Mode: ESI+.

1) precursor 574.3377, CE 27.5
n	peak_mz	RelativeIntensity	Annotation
1	355.154	100	C21H23O5+
2	387.180	81	C22H27O6+ (C10H21NO2 lost)
3	356.161	77	C21H24O5+•
4	341.138	23	C20H21O5+
5	295.132	20
6	323.128	16
7	309.112	15	C19H17O4+
8	285.076	13	C16H13O5+
9	324.135	12	C20H20O4+•
10	281.117	11	C18H17O3+
11	327.159	11	C20H23O4+
12	265.086	11	C17H13O3+
13	280.109	9
14	312.135	9
15	314.116	9
16	359.184	8
17	263.107	8	C18H15O2+
18	87.045	8	C4H7O2+
ID: Likely formula C32H44O8 ([M+NH4]+, ion C32H48NO8+). Class: Tannins.

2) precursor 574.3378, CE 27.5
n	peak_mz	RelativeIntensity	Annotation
1	355.154	100	C21H23O5+
2	356.159	12
3	387.180	11	C22H27O6+ (C10H21NO2 lost)
4	295.132	10	C19H19O3+
5	265.086	9	C17H13O3+
6	309.112	9	C19H17O4+
7	280.109	9
8	323.128	9
9	324.135	9
10	277.086	9	C18H13O3+
11	263.107	6	C18H15O2+
12	249.090	5	C17H13O2+
13	340.131	4
14	237.090	3
15	325.107	3
16	87.045	3
17	235.111	3
18	293.081	3
ID: Likely formula C32H44O8 ([M+NH4]+, ion C32H48NO8+).

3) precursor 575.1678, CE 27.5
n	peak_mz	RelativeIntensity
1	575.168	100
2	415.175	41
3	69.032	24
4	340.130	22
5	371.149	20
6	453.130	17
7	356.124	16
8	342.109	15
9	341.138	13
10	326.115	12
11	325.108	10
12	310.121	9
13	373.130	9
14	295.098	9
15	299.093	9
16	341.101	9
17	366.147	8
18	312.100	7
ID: Unassigned.

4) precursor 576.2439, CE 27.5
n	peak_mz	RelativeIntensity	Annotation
1	541.207	100	C29H33O10+ (H2O + NH3 lost)
2	559.218	69	C29H35O11+ (NH3 lost)
3	495.201	67	C28H31O8+ (CH7NO3 lost)
4	523.197	59	C29H31O9+ (2 H2O + NH3 lost)
5	513.212	36	C28H33O9+ (CH5NO2 lost)
6	445.150	33	C23H25O9+ (C6H13NO2 lost)
7	137.060	28	C8H9O2+
8	477.189	22
9	449.196	21	C27H29O6+ (C2H9NO5 lost)
10	201.092	20	C13H13O2+
11	81.071	19	C6H9+
12	169.101	19	C13H13+
13	497.217	19	C28H33O8+ (CH5NO3 lost)
14	155.086	16	C12H11+
15	157.101	16	C12H13+
16	173.096	16	C12H13O+
17	159.081	14	C11H11O+
18	451.212	14	C27H31O6+ (C2H7NO5 lost)
ID: Likely formula C29H34O11 ([M+NH4]+, ion C29H38NO11+).

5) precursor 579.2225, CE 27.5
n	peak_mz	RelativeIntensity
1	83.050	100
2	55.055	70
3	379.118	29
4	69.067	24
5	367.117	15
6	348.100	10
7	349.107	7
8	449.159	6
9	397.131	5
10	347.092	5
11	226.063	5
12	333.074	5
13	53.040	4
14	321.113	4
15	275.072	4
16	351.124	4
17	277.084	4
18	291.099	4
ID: Unknown.

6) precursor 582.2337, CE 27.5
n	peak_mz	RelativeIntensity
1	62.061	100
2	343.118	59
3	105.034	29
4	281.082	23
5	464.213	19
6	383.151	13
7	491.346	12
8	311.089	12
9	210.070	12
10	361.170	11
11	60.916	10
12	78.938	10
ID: Unknown.

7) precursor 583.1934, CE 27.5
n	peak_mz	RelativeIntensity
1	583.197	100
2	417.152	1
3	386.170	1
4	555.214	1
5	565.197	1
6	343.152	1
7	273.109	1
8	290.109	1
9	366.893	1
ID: Unknown.

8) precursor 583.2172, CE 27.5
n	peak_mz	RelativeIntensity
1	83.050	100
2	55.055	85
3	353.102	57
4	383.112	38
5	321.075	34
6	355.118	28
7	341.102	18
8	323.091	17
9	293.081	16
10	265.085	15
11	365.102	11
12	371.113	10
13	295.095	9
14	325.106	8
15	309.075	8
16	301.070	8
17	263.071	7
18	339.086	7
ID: Not annotated.

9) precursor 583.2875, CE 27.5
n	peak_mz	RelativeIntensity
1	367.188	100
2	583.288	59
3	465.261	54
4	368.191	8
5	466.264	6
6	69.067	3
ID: No confident match or formula.

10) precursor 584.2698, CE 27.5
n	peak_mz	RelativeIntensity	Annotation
1	387.180	100	C22H27O6+ (C6H15NO6 lost)
2	355.154	26
3	323.127	14
4	549.234	13	C28H37O11+ (H2O + NH3 lost)
5	356.162	10	C21H24O5+•
6	295.133	10	C19H19O3+
7	388.184	7
8	313.106	7
9	318.109	7
10	299.092	7	C17H15O5+
11	317.100	6
12	331.118	6	C18H19O6+
13	304.094	6
14	345.133	5	C19H21O6+
15	309.112	5
16	253.085	4	C16H13O3+
17	267.065	4	C16H11O4+
18	324.135	4
ID: Likely formula C28H38O12 ([M+NH4]+, ion C28H42NO12+).

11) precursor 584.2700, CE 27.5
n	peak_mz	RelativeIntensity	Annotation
1	177.091	100	C11H13O2+
2	163.075	33	C10H11O2+
3	137.060	31	C8H9O2+
4	405.190	25	C22H29O7+ (C6H13NO5 lost)
5	151.076	18	C9H11O2+
6	131.049	14	C9H7O+
7	221.117	12	C13H17O3+
8	237.113	10	C13H17O4+
9	331.153	10
10	330.146	8
11	189.091	8	C12H13O2+
12	313.143	8	C19H21O4+
13	287.129	6	C17H19O4+
14	103.055	5	C8H7+
15	175.076	5	C11H11O2+
16	91.055	5	C7H7+
17	149.060	4	C9H9O2+
18	161.061	4
ID: Likely formula C28H38O12 ([M+NH4]+, ion C28H42NO12+).

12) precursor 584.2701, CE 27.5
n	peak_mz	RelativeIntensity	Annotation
1	471.201	100	C26H31O8+ (C2H11NO4 lost)
2	139.075	78	C8H11O2+
3	69.034	69	C4H5O+
4	489.212	44	C26H33O9+ (C2H9NO3 lost)
5	453.191	30	C26H29O7+ (C2H13NO5 lost)
6	513.212	23	C28H33O9+ (H9NO3 lost)
7	531.220	18
8	407.186	16	C25H27O5+ (C3H15NO7 lost)
9	209.080	15	C11H13O4+
10	495.202	15	C28H31O8+ (H11NO4 lost)
11	95.086	14	C7H11+
12	485.217	14	C27H33O8+ (CH9NO4 lost)
13	425.195	13
14	105.070	13	C8H9+
15	123.081	12	C8H11O+
16	435.179	12
17	67.055	11	C5H7+
18	507.220	11
ID: Likely formula C28H38O12 ([M+NH4]+, ion C28H42NO12+).

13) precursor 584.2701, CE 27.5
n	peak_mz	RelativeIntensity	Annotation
1	387.180	100	C22H27O6+ (C6H15NO6 lost)
2	355.154	28
3	549.233	17	C28H37O11+ (H2O + NH3 lost)
4	356.161	14	C21H24O5+•
5	323.127	13
6	295.133	8	C19H19O3+
7	299.091	7	C17H15O5+
8	388.185	7
9	313.108	6	C18H17O5+
10	267.065	6	C16H11O4+
11	304.094	5
12	309.113	5	C19H17O4+
13	253.086	5	C16H13O3+
14	318.112	5
15	331.118	5	C18H19O6+
16	345.135	5	C19H21O6+
17	341.136	4
18	85.029	4	C4H5O2+
ID: Likely formula C28H38O12 ([M+NH4]+, ion C28H42NO12+).

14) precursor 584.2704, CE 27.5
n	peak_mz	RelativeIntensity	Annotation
1	201.091	100	C13H13O2+
2	233.117	82	C14H17O3+
3	173.096	58	C12H13O+
4	167.070	57	C9H11O3+
5	251.128	50	C14H19O4+
6	145.101	32	C11H13+
7	158.073	23	C11H10O+•
8	107.050	17	C7H7O+
9	123.044	15	C7H7O2+
10	181.086	15	C10H13O3+
11	95.050	12	C6H7O+
12	183.065	12	C9H11O4+
13	143.086	11	C11H11+
14	184.073	10
15	155.086	7	C12H11+
16	219.101	7	C13H15O3+
17	105.070	7	C8H9+
18	155.070	6	C8H11O3+
ID: Likely formula C28H38O12 ([M+NH4]+, ion C28H42NO12+). Class: Lignan glycosides.
Ranked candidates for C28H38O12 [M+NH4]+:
  COc1cc(C2OC(c3cc(OC)c(OC4OC(CO)C(O)C(O)C4O)c(OC)c3)C(C)C2C)cc(OC)c1O (in silico): 18%
  something else: 82%

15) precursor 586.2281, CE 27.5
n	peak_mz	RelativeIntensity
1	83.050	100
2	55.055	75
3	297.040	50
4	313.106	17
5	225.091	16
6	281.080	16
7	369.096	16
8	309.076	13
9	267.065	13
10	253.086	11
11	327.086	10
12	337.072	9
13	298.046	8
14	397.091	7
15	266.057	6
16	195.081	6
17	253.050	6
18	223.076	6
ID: No annotation.

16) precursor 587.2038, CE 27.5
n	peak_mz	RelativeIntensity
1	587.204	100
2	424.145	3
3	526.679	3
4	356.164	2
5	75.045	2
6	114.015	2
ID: Unassigned.

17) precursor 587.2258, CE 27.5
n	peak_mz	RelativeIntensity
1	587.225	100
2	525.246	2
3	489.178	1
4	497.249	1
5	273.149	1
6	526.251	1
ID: Unknown.

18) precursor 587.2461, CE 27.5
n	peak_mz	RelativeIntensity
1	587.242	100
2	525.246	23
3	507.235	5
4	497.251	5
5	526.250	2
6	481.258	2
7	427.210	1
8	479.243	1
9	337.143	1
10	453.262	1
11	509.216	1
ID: No annotation.

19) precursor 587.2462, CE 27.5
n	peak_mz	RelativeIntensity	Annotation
1	587.245	100	C29H40NaO11+ precursor
2	569.236	3	C29H38NaO10+ (H2O lost)
3	525.247	2	C28H38NaO8+ (CH2O3 lost)
4	249.110	2	C12H18NaO4+
5	497.252	1	C27H38NaO7+ (C2H2O4 lost)
6	543.256	1	C28H40NaO9+ (CO2 lost)
7	541.240	1	C28H38NaO9+ (CH2O2 lost)
8	559.251	1	C28H40NaO10+ (CO lost)
9	152.045	1
10	179.068	1	C8H12NaO3+
11	479.243	1
12	515.259	1
ID: Likely formula C29H40O11 ([M+Na]+, ion C29H40NaO11+).
Ranked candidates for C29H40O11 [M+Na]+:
  2Beta-Hydroxyarisanlactone C, CC1CC(C(O)C(C)C2C3C4(O)OC5(CCC23C)C(CCC2C(C)(C)OC3C(O)C(=O)OC32C5O)C4=O)OC1=O: 10%
  CC1CC(C(O)C(C)C2C3C4(O)OC5(CC67OC(=O)C(O)C6OC(C)(C)C7CCC5C4=O)C(O)CC23C)OC1=O: 6%
  something else: 84%

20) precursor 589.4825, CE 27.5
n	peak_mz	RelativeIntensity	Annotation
1	313.273	100	C19H37O3+
2	259.206	79	C18H27O+
3	81.071	64	C6H9+
4	119.086	56	C9H11+
5	57.071	56	C4H9+
6	95.086	54	C7H11+
7	67.055	51	C5H7+
8	91.055	50	C7H7+
9	105.070	46	C8H9+
10	93.070	43	C7H9+
11	79.055	41	C6H7+
12	333.242	40	C21H33O3+
13	147.117	39	C11H15+
14	133.101	39	C10H13+
15	71.086	38	C5H11+
16	161.133	34	C12H17+
17	241.195	34	C18H25+
18	107.086	24	C8H11+
ID: Likely formula C37H64O5 ([M+H]+, ion C37H65O5+).

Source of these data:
Study organism: Schisandra chinensis
Acquired on: Q Exactive
Data set: Reference metabolome of Schisandra chinensis, several tissues, redundant spectra removed
